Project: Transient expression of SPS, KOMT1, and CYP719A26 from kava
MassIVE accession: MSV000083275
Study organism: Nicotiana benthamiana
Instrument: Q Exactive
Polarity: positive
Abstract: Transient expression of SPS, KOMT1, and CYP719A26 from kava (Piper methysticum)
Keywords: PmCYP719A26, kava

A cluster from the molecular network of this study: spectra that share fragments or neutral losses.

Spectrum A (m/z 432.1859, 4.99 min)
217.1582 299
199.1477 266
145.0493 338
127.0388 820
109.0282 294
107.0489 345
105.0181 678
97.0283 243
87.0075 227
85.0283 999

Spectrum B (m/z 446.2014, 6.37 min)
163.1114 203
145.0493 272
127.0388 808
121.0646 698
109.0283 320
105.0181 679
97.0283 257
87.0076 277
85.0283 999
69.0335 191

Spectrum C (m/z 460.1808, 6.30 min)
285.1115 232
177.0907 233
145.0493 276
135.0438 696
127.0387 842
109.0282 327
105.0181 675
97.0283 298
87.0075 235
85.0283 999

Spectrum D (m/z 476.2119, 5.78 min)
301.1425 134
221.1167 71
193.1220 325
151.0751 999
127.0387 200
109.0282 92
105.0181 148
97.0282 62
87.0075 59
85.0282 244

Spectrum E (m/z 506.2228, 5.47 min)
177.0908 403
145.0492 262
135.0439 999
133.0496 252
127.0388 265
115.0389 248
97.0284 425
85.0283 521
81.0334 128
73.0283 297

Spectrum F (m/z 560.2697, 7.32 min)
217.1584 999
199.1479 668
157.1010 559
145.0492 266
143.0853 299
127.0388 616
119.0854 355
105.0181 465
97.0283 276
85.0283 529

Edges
F - A: 128.0838 (+C7H12O2)
D - A: 44.0260 (+C2H4O)
D - C: 16.0312 (+CH4)
C - B: 13.9793 (+O -H2)
E - C: 46.0421 (+C2H6O)

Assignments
A: [M+NH4]+ of C19H26O10; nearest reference Cc1cc(OC2OC(COC(=O)CC(=O)O)C(O)C(O)C2O)c(C(C)C)cc1O, or a close isomer.
F: C26H42NO12+; most likely C26H38O12 as [M+NH4]+. No structure assigned.
D: C21H34NO11+; most likely C21H30O11 as [M+NH4]+. No structure assigned.
C: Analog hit: a known compound | Cc1cc(OC2OC(COC(=O)CC(=O)O)C(O)C(O)C2O)c(C(C)C)cc1O | [M+NH4]+ | delta +27.9949 | +CO. Ion C20H30NO11+, neutral C20H26O11. The formula is firmer than the structure.
B: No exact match. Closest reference: a known compound, Cc1cc(OC2OC(COC(=O)CC(=O)O)C(O)C(O)C2O)c(C(C)C)cc1O ([M+NH4]+ 432.1864), shifted by +14.0157 (+CH2). Formula C20H28O10, [M+NH4]+. Probably one more CH2 (methylated form or homolog); the site is not known. Treat the relationship as a lead only.
E: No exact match. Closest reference: a known compound, CC(CCc1ccc(O)cc1)OC1OC(COC2OCC(O)(CO)C2O)C(O)C(O)C1O ([M+NH4]+ 478.2283), shifted by +27.9949 (+CO). Likely C22H32O12, observed as [M+NH4]+. Treat the relationship as a lead only.
